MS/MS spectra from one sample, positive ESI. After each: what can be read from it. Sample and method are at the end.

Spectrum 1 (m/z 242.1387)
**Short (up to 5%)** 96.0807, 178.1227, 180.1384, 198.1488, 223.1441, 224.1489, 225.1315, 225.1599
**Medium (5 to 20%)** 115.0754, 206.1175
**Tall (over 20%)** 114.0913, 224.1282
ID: Ion C12H20NO4+, likely [M+H]+ of C12H19NO4; structure open. Observed at 22.8 min.
Peaks:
- 224.1282: C12H18NO3+ loss of H2O
- 206.1175: C12H16NO2+ loss of 2 H2O
- 115.0754: C6H11O2+
- 114.0913: C6H12NO+

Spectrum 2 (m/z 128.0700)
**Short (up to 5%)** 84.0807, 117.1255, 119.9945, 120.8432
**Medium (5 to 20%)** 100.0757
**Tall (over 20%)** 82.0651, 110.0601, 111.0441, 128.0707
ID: Composition C6H10NO2+; not identified further. Observed at 23.0 min.
Peaks:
- 128.0707: C6H10NO2+ (precursor)
- 111.0441: C6H7O2+ loss of NH3
- 110.0601: C6H8NO+ loss of H2O
- 100.0757: C5H10NO+ loss of CO
- 82.0651: C5H8N+ loss of CH2O2

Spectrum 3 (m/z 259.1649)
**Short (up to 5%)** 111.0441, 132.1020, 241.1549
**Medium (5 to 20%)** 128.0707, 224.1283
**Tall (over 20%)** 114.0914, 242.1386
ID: Ion C12H23N2O4+, likely [M+H]+ of C12H22N2O4; structure open. Observed at 23.2 min.
Peaks:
- 242.1386: C12H20NO4+ loss of NH3
- 241.1549: C12H21N2O3+ loss of H2O
- 224.1283: C12H18NO3+ loss of H2O + NH3
- 128.0707: C6H10NO2+
- 114.0914: C6H12NO+
Structure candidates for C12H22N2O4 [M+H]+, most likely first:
- NC(=O)CCCCC(=O)NCCCCCC(=O)O (in silico) (0.12)
- something else (0.88)

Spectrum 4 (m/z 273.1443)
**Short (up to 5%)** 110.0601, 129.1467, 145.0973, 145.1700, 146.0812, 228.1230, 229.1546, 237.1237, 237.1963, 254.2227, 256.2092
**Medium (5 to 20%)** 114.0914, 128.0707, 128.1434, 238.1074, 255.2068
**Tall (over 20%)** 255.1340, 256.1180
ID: Ion C12H21N2O5+, likely [M+H]+ of C12H20N2O5; structure open. Observed at 23.2 min.
Peaks:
- 256.1180: C12H18NO5+ loss of NH3
- 255.1340: C12H19N2O4+ loss of H2O
- 238.1074: C12H16NO4+ loss of H2O + NH3
- 128.1434: C8H18N+
- 128.0707: C6H10NO2+
- 114.0914: C6H12NO+

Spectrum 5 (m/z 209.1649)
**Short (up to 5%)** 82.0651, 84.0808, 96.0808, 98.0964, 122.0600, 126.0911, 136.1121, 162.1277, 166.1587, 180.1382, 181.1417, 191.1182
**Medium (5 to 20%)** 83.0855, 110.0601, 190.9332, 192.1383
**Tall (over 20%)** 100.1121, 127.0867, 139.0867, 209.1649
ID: Ion C12H21N2O+, likely [M+H]+ of C12H20N2O; structure open. Observed at 23.6 min.
Peaks:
- 209.1649: C12H21N2O+ (precursor)
- 192.1383: C12H18NO+ loss of NH3
- 139.0867: C7H11N2O+ loss of C5H10
- 127.0867: C6H11N2O+ loss of C6H10
- 110.0601: C6H8NO+ loss of C6H13N
- 100.1121: C6H14N+
- 96.0808: C6H10N+
- 83.0855: C6H11+

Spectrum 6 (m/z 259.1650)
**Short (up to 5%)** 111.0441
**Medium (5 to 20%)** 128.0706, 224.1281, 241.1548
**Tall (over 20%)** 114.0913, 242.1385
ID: Ion C12H23N2O4+, likely [M+H]+ of C12H22N2O4; structure open. Observed at 23.7 min.
Peaks:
- 242.1385: C12H20NO4+ loss of NH3
- 241.1548: C12H21N2O3+ loss of H2O
- 224.1281: C12H18NO3+ loss of H2O + NH3
- 128.0706: C6H10NO2+
- 114.0913: C6H12NO+
Structure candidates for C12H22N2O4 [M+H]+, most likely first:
- NC(=O)CCCCC(=O)NCCCCCC(=O)O (in silico) (0.12)
- something else (0.88)

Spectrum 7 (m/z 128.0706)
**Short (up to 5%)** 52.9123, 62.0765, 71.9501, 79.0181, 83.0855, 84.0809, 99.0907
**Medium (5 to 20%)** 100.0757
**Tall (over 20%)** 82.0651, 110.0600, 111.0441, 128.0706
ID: Composition C6H10NO2+; not identified further. Observed at 24.0 min.
Peaks:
- 128.0706: C6H10NO2+ (precursor)
- 111.0441: C6H7O2+ loss of NH3
- 110.0600: C6H8NO+ loss of H2O
- 100.0757: C5H10NO+ loss of CO
- 82.0651: C5H8N+ loss of CH2O2

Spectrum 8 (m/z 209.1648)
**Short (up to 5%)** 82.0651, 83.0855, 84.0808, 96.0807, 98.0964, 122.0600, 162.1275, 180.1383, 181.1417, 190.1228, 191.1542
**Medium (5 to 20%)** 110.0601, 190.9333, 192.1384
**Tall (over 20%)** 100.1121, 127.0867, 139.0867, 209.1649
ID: Ion C12H21N2O+, likely [M+H]+ of C12H20N2O; structure open. Observed at 24.1 min.
Peaks:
- 209.1649: C12H21N2O+ (precursor)
- 192.1384: C12H18NO+ loss of NH3
- 139.0867: C7H11N2O+ loss of C5H10
- 127.0867: C6H11N2O+ loss of C6H10
- 110.0601: C6H8NO+ loss of C6H13N
- 100.1121: C6H14N+
- 96.0807: C6H10N+
- 83.0855: C6H11+

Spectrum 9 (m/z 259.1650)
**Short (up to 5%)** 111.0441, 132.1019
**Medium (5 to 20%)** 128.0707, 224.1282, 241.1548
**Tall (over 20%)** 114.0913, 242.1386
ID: Ion C12H23N2O4+, likely [M+H]+ of C12H22N2O4; structure open. Observed at 24.3 min.
Peaks:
- 242.1386: C12H20NO4+ loss of NH3
- 241.1548: C12H21N2O3+ loss of H2O
- 224.1282: C12H18NO3+ loss of H2O + NH3
- 128.0707: C6H10NO2+
- 114.0913: C6H12NO+
Structure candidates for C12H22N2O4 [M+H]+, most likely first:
- NC(=O)CCCCC(=O)NCCCCCC(=O)O (in silico) (0.12)
- something else (0.88)

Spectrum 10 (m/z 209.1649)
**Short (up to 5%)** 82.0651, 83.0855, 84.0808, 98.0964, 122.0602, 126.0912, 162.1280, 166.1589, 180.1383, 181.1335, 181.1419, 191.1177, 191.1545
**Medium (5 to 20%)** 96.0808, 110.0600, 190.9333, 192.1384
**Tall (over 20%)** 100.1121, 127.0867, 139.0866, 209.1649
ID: Ion C12H21N2O+, likely [M+H]+ of C12H20N2O; structure open. Observed at 24.7 min.
Peaks:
- 209.1649: C12H21N2O+ (precursor)
- 192.1384: C12H18NO+ loss of NH3
- 139.0866: C7H11N2O+ loss of C5H10
- 127.0867: C6H11N2O+ loss of C6H10
- 110.0600: C6H8NO+ loss of C6H13N
- 100.1121: C6H14N+
- 96.0808: C6H10N+
- 83.0855: C6H11+

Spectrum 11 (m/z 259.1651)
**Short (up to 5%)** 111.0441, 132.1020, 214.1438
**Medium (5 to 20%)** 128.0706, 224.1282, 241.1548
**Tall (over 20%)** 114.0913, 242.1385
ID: Ion C12H23N2O4+, likely [M+H]+ of C12H22N2O4; structure open. Observed at 24.8 min.
Peaks:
- 242.1385: C12H20NO4+ loss of NH3
- 241.1548: C12H21N2O3+ loss of H2O
- 224.1282: C12H18NO3+ loss of H2O + NH3
- 128.0706: C6H10NO2+
- 114.0913: C6H12NO+
Structure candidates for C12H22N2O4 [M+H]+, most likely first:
- NC(=O)CCCCC(=O)NCCCCCC(=O)O (in silico) (0.12)
- something else (0.88)

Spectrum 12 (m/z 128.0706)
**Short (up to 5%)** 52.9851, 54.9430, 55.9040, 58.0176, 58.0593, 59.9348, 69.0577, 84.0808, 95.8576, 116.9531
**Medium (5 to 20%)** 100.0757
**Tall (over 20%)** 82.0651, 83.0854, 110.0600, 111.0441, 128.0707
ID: Composition C6H10NO2+; not identified further. Observed at 25.0 min.
Peaks:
- 128.0707: C6H10NO2+ (precursor)
- 111.0441: C6H7O2+ loss of NH3
- 110.0600: C6H8NO+ loss of H2O
- 100.0757: C5H10NO+ loss of CO
- 82.0651: C5H8N+ loss of CH2O2

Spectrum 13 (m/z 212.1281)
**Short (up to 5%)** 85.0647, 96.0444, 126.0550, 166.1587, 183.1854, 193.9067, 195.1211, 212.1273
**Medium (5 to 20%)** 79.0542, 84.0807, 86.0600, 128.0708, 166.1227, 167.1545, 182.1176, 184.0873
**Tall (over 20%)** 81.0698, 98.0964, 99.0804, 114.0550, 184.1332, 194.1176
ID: Composition C11H18NO3+; not identified further. Observed at 25.1 min.
Peaks:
- 212.1273: C11H18NO3+ (precursor)
- 194.1176: C11H16NO2+ loss of H2O
- 184.1332: C10H18NO2+ loss of CO
- 182.1176: C10H16NO2+ loss of CH2O
- 166.1227: C10H16NO+ loss of CH2O2
- 128.0708: C6H10NO2+ loss of C5H8O
- 114.0550: C5H8NO2+ loss of C6H10O
- 99.0804: C6H11O+
- 98.0964: C6H12N+
- 86.0600: C4H8NO+
- 85.0647: C5H9O+
- 84.0807: C5H10N+
- 81.0698: C6H9+
- 79.0542: C6H7+

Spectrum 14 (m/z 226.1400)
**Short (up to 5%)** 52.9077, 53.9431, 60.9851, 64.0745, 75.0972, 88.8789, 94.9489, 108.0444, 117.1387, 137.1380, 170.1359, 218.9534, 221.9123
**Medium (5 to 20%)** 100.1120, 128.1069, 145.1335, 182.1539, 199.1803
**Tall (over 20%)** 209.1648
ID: No annotation. Observed at 25.2 min.

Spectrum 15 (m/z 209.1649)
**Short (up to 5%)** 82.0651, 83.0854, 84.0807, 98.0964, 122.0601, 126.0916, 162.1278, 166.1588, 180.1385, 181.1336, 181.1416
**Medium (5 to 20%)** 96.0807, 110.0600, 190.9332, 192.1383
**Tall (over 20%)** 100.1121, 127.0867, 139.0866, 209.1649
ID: Ion C12H21N2O+, likely [M+H]+ of C12H20N2O; structure open. Observed at 25.3 min.
Peaks:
- 209.1649: C12H21N2O+ (precursor)
- 192.1383: C12H18NO+ loss of NH3
- 181.1336: C10H17N2O+ loss of C2H4
- 139.0866: C7H11N2O+ loss of C5H10
- 127.0867: C6H11N2O+ loss of C6H10
- 110.0600: C6H8NO+ loss of C6H13N
- 100.1121: C6H14N+
- 96.0807: C6H10N+
- 83.0854: C6H11+

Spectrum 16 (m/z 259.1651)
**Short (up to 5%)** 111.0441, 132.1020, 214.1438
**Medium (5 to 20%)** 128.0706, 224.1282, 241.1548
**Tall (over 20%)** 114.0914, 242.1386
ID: Ion C12H23N2O4+, likely [M+H]+ of C12H22N2O4; structure open. Observed at 25.4 min.
Peaks:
- 242.1386: C12H20NO4+ loss of NH3
- 241.1548: C12H21N2O3+ loss of H2O
- 224.1282: C12H18NO3+ loss of H2O + NH3
- 214.1438: C11H20NO3+ loss of CH3NO
- 128.0706: C6H10NO2+
- 114.0914: C6H12NO+
Structure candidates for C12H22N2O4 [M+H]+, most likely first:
- NC(=O)CCCCC(=O)NCCCCCC(=O)O (in silico) (0.12)
- something else (0.88)

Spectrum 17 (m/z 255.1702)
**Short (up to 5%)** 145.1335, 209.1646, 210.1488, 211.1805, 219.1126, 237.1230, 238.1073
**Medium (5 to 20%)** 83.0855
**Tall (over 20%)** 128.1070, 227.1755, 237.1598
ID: Composition C13H23N2O3+; not identified further. Observed at 25.4 min.
Peaks:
- 237.1598: C13H21N2O2+ loss of H2O
- 227.1755: C12H23N2O2+ loss of CO
- 210.1488: C12H20NO2+ loss of CH3NO
- 128.1070: C7H14NO+
- 83.0855: C6H11+

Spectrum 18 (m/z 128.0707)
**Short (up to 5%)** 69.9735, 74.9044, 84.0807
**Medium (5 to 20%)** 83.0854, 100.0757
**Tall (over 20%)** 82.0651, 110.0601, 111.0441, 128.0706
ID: Composition C6H10NO2+; not identified further. Observed at 25.6 min.
Peaks:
- 128.0706: C6H10NO2+ (precursor)
- 111.0441: C6H7O2+ loss of NH3
- 110.0601: C6H8NO+ loss of H2O
- 100.0757: C5H10NO+ loss of CO
- 82.0651: C5H8N+ loss of CH2O2

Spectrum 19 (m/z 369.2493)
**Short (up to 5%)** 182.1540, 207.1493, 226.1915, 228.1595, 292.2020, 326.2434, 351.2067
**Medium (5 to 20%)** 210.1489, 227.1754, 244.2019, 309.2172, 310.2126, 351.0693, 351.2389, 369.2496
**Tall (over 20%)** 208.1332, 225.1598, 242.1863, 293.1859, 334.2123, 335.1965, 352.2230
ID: Ion C18H33N4O4+, likely [M+H]+ of C18H32N4O4; structure open. Observed at 25.8 min.
Peaks:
- 369.2496: C18H33N4O4+ (precursor)
- 352.2230: C18H30N3O4+ loss of NH3
- 351.2389: C18H31N4O3+ loss of H2O
- 334.2123: C18H28N3O3+ loss of H2O + NH3
- 326.2434: C17H32N3O3+ loss of HNCO
- 310.2126: C16H28N3O3+ loss of C2H5NO
- 309.2172: C17H29N2O3+ loss of CH4N2O
- 293.1859: C16H25N2O3+ loss of C2H8N2O
- 244.2019: C12H26N3O2+
- 242.1863: C12H24N3O2+
- 228.1595: C12H22NO3+
- 227.1754: C12H23N2O2+
- 225.1598: C12H21N2O2+
- 210.1489: C12H20NO2+
- 208.1332: C12H18NO2+

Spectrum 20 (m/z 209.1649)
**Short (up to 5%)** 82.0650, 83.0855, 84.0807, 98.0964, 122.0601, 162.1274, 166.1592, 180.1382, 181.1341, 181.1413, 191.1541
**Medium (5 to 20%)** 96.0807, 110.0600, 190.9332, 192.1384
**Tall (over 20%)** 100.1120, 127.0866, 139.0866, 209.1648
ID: Ion C12H21N2O+, likely [M+H]+ of C12H20N2O; structure open. Observed at 25.8 min.
Peaks:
- 209.1648: C12H21N2O+ (precursor)
- 192.1384: C12H18NO+ loss of NH3
- 139.0866: C7H11N2O+ loss of C5H10
- 127.0866: C6H11N2O+ loss of C6H10
- 110.0600: C6H8NO+ loss of C6H13N
- 100.1120: C6H14N+
- 96.0807: C6H10N+
- 83.0855: C6H11+

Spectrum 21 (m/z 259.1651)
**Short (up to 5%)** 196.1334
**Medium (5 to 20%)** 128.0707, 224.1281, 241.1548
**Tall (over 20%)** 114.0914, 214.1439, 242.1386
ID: Ion C12H23N2O4+, likely [M+H]+ of C12H22N2O4; structure open. Observed at 26.0 min.
Peaks:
- 242.1386: C12H20NO4+ loss of NH3
- 241.1548: C12H21N2O3+ loss of H2O
- 224.1281: C12H18NO3+ loss of H2O + NH3
- 214.1439: C11H20NO3+ loss of CH3NO
- 128.0707: C6H10NO2+
- 114.0914: C6H12NO+
Structure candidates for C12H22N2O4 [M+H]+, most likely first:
- NC(=O)CCCCC(=O)NCCCCCC(=O)O (in silico) (0.12)
- something else (0.88)

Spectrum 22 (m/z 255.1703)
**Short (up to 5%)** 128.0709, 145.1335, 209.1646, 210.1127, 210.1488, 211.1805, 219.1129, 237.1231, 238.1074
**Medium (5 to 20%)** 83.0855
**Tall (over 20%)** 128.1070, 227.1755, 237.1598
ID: Composition C13H23N2O3+; not identified further. Observed at 26.0 min.
Peaks:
- 237.1598: C13H21N2O2+ loss of H2O
- 227.1755: C12H23N2O2+ loss of CO
- 128.1070: C7H14NO+
- 83.0855: C6H11+

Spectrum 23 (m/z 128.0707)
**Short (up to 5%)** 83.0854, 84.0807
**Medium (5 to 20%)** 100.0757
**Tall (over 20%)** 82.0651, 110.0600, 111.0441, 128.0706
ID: Composition C6H10NO2+; not identified further. Observed at 26.2 min.
Peaks:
- 128.0706: C6H10NO2+ (precursor)
- 111.0441: C6H7O2+ loss of NH3
- 110.0600: C6H8NO+ loss of H2O
- 100.0757: C5H10NO+ loss of CO
- 82.0651: C5H8N+ loss of CH2O2

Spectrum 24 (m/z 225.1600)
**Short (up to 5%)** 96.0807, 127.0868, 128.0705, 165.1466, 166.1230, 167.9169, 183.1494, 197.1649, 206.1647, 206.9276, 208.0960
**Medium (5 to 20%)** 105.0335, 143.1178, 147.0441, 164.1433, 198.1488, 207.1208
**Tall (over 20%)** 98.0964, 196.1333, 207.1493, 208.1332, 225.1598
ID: Ion C12H21N2O2+, likely [M+H]+ of C12H20N2O2; structure open. Observed at 26.3 min.
Peaks:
- 225.1598: C12H21N2O2+ (precursor)
- 208.1332: C12H18NO2+ loss of NH3
- 207.1493: C12H19N2O+ loss of H2O
- 198.1488: C11H20NO2+ loss of HCN
- 197.1649: C11H21N2O+ loss of CO
- 196.1333: C11H18NO2+ loss of CH3N
- 164.1433: C11H18N+ loss of CH3NO2
- 143.1178: C7H15N2O+ loss of C5H6O
- 105.0335: C7H5O+
- 98.0964: C6H12N+

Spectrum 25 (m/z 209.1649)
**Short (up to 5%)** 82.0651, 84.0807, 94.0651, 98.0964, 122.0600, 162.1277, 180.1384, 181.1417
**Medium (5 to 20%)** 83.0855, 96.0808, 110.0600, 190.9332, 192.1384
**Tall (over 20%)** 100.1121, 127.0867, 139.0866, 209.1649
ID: Ion C12H21N2O+, likely [M+H]+ of C12H20N2O; structure open. Observed at 26.4 min.
Peaks:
- 209.1649: C12H21N2O+ (precursor)
- 192.1384: C12H18NO+ loss of NH3
- 139.0866: C7H11N2O+ loss of C5H10
- 127.0867: C6H11N2O+ loss of C6H10
- 110.0600: C6H8NO+ loss of C6H13N
- 100.1121: C6H14N+
- 96.0808: C6H10N+
- 83.0855: C6H11+

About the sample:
Source given for the study: environmental samples
Mass spectrometer: LTQ Orbitrap Velos Pro
Study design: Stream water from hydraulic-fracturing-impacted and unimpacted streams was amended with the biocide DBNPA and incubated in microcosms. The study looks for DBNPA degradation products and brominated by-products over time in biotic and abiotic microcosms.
Run details: setting: Laurel stream; health: hydraulic fracturing impacted; microcosm type: abiotic; material: stream water; time: day 0; treatment: DBNPA biocide
Title: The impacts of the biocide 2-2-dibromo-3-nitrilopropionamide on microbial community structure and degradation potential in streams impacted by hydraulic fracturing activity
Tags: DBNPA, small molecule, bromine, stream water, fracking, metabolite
